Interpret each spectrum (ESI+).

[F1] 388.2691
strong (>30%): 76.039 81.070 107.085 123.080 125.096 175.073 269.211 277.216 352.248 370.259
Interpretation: Ion formula probably C20H38NO6+. Retention 288 s.
Annotated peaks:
  76.039 C2H6NO2+
  81.070 C6H9+
  107.085 C8H11+
  123.080 C8H11O+
  125.096 C8H13O+
  269.211 C16H29O3+
  277.216 C18H29O2+
  352.248 C20H34NO4+ loss of 2 H2O
  370.259 C20H36NO5+ loss of H2O

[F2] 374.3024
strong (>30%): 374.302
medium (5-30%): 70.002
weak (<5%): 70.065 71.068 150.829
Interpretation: Ion formula C22H41NNaO2+; adduct and structure open. Another ion of the same compound would help confirm this. Retention 627 s.
Annotated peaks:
  70.065 C4H8N+
  374.302 C22H41NNaO2+ precursor

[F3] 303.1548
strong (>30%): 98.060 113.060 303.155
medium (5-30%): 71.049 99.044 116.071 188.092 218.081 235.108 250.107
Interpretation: Ion formula C13H23N2O6+; adduct and structure open. Retention 23 s.
Annotated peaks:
  71.049 C4H7O+
  98.060 C5H8NO+
  99.044 C5H7O2+
  113.060 C6H9O2+
  116.071 C5H10NO2+
  188.092 C8H14NO4+
  218.081 C12H12NO3+ loss of CH11NO3
  235.108 C12H15N2O3+ loss of CH8O3
  250.107 C13H16NO4+ loss of 2 H2O + NH3
  303.155 C13H23N2O6+ precursor

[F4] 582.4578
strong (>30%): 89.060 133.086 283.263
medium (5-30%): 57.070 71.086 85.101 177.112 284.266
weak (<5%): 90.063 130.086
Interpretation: Ion formula C30H64NO9+; adduct and structure open. Retention 502 s.
Annotated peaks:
  57.070 C4H9+
  71.086 C5H11+
  85.101 C6H13+
  89.060 C4H9O2+
  133.086 C6H13O3+
  177.112 C8H17O4+
  283.263 C18H35O2+

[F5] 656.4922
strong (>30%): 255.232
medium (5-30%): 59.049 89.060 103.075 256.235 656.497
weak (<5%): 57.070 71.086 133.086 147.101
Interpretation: Ion C33H70NO11+, likely [M+NH4]+ of C33H66O11; structure open. Retention 488 s.
Chance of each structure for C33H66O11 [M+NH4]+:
  CCCCCCCCCCCCCC(=O)OCCOCCOCCOCCOCCOCCOCCOCCOCCOC (in silico) (0.21)
  something else (0.79)
Annotated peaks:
  59.049 C3H7O+
  89.060 C4H9O2+
  103.075 C5H11O2+
  147.101 C7H15O3+
  255.232 C16H31O2+
  656.497 C33H70NO11+ precursor

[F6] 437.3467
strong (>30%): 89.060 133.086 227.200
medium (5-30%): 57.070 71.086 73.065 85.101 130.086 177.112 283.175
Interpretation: Ion C23H49O7+, likely [M+H]+ of C23H48O7; structure open. Retention 416 s.
Chance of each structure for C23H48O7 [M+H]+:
  CCCCCCCCCCCOCCOCCOCCOCCOCCOCCO (0.47)
  something else (0.53)
Annotated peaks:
  57.070 C4H9+
  71.086 C5H11+
  73.065 C4H9O+
  85.101 C6H13+
  89.060 C4H9O2+
  133.086 C6H13O3+
  177.112 C8H17O4+
  227.200 C14H27O2+
  283.175 C12H27O7+

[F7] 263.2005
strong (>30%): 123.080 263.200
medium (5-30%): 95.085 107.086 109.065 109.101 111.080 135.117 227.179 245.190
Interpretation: Ion C17H27O2+, likely [M+H]+ of C17H26O2; structure open. Retention 293 s.
Chance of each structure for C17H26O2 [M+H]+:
  CC1(CO)CCCC2(C)C3CCC(=O)C=C3CCC12 (0.34)
  something else (0.66)
Annotated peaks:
  95.085 C7H11+
  107.086 C8H11+
  109.065 C7H9O+
  109.101 C8H13+
  111.080 C7H11O+
  123.080 C8H11O+
  135.117 C10H15+
  227.179 C17H23+ loss of 2 H2O
  245.190 C17H25O+ loss of H2O
  263.200 C17H27O2+ precursor

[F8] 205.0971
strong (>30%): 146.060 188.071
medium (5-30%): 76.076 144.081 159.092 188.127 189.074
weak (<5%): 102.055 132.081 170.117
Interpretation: Ion C11H13N2O2+, likely [M+H]+ of C11H12N2O2; structure open. Retention 35 s.
Chance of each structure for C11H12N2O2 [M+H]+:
  Tryptophan, NC(Cc1c[nH]c2ccccc12)C(=O)O (0.42)
  2-(1H-indol-3-ylmethylamino)acetic acid, O=C(O)CNCc1c[nH]c2ccccc12 (0.05)
  something else (0.53)
Annotated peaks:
  102.055 C4H8NO2+
  144.081 C10H10N+ loss of CH3NO2
  146.060 C9H8NO+ loss of C2H5NO
  159.092 C10H11N2+ loss of CH2O2
  188.071 C11H10NO2+ loss of NH3

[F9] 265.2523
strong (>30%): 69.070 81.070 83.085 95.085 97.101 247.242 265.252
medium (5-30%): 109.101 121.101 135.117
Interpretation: Ion formula C18H33O+; adduct and structure open. Retention 424 s.
Annotated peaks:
  69.070 C5H9+
  81.070 C6H9+
  83.085 C6H11+
  95.085 C7H11+
  97.101 C7H13+
  109.101 C8H13+
  121.101 C9H13+
  135.117 C10H15+
  247.242 C18H31+ loss of H2O
  265.252 C18H33O+ precursor

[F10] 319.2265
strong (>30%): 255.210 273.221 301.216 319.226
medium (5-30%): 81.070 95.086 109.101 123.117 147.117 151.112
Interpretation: Ion formula C20H31O3+; adduct and structure open. Retention 318 s.
Annotated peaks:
  81.070 C6H9+
  95.086 C7H11+
  109.101 C8H13+
  123.117 C9H15+
  147.117 C11H15+
  151.112 C10H15O+
  255.210 C19H27+ loss of CH2O2 + H2O
  273.221 C19H29O+ loss of CH2O2
  301.216 C20H29O2+ loss of H2O
  319.226 C20H31O3+ precursor

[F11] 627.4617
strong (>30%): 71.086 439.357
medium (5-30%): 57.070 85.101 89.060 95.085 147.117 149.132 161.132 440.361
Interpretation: Ion formula C39H63O6+; adduct and structure open. Class: Prenol lipids. Retention 521 s.
Annotated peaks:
  57.070 C4H9+
  71.086 C5H11+
  85.101 C6H13+
  95.085 C7H11+
  147.117 C11H15+
  149.132 C11H17+
  161.132 C12H17+
  439.357 C30H47O2+

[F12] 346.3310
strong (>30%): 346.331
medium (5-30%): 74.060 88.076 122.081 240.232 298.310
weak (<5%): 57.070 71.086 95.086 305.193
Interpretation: Ion formula probably C20H44NO3+. Retention 395 s.
Annotated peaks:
  57.070 C4H9+
  71.086 C5H11+
  74.060 C3H8NO+
  88.076 C4H10NO+
  95.086 C7H11+
  122.081 C4H12NO3+
  298.310 C19H40NO+ loss of CH4O2
  346.331 C20H44NO3+ precursor

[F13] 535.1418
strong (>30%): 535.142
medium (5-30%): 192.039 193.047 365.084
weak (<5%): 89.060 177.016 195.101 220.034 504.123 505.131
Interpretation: Ion C23H28NaO13+, likely [M+Na]+ of C23H28O13; structure open. Class: Tannins. Retention 183 s.
Chance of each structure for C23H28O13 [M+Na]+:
  COc1cc(OC2OC(COC(=O)c3cc(OC)c(O)c(OC)c3)C(O)C(O)C2O)cc(OC)c1O (in silico) (0.15)
  COc1cc(C(=O)OCC2OC(Oc3c(OC)cc(O)cc3OC)C(O)C(O)C2O)cc(OC)c1O (0.13)
  COc1cc(C(=O)OCC2OC(Oc3cc(O)c(OC)c(OC)c3)C(O)C(O)C2O)cc(OC)c1O (0.09)
  something else (0.63)
Annotated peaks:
  89.060 C4H9O2+
  177.016 C7H6NaO4+
  192.039 C8H9NaO4+•
  193.047 C8H10NaO4+
  195.101 C11H15O3+
  365.084 C15H18NaO9+
  504.123 C22H25NaO12+•
  505.131 C22H26NaO12+ loss of CH2O
  535.142 C23H28NaO13+ precursor

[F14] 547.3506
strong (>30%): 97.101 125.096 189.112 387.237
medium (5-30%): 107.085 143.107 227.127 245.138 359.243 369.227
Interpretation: Level 4: C27H51N2O7P | [M+H]+. Retention 333 s.
Annotated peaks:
  97.101 C7H13+
  107.085 C8H11+
  125.096 C8H13O+
  143.107 C8H15O2+
  189.112 C9H17O4+
  227.127 C12H19O4+

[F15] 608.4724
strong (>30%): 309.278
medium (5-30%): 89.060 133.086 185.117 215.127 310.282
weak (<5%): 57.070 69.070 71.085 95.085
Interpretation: Ion C32H66NO9+, likely [M+NH4]+ of C32H62O9; structure open. Retention 509 s.
Chance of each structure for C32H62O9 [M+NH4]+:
  CCCCCCCCC=CCCCCCCCC(=O)OCCOCCOCCOCCOCCOCCOCCO (in silico) (0.17)
  something else (0.83)
Annotated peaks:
  185.117 C10H17O3+
  215.127 C11H19O4+
  309.278 C20H37O2+

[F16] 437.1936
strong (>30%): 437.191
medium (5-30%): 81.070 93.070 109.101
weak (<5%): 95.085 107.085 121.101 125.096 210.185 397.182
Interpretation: Level 3: related to the [M+K]+ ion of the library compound, CC(=O)OC1C(O)C(C)(O)C(C=CC(=O)O)C2(C)CCCC(C)(C)C12, with +C2H4O (+44.0262 Da). (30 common, 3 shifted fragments) Formula C21H34O7, [M+K]+. The scaffold is a hypothesis. Retention 356 s.
Annotated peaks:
  81.070 C6H9+
  93.070 C7H9+
  95.085 C7H11+
  107.085 C8H11+
  109.101 C8H13+
  121.101 C9H13+
  125.096 C8H13O+
  437.191 C21H34KO7+ precursor

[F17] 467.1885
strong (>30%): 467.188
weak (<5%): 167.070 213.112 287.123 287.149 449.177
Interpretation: Ion C21H32NaO10+, likely [M+Na]+ of C21H32O10; structure open. Retention 163 s.
Annotated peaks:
  167.070 C9H11O3+
  213.112 C11H17O4+
  287.149 C14H23O6+
  449.177 C21H30NaO9+ loss of H2O
  467.188 C21H32NaO10+ precursor

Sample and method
Source given for the study: built environment
Instrument: Q Exactive
Sample metadata: method: C18 positive ESI Q Exactive Plus; material: wood surface swab; surface location: lounge1; extract: 50% ethanol; setting: office building
Study: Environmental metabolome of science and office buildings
Keywords: built environment
Repository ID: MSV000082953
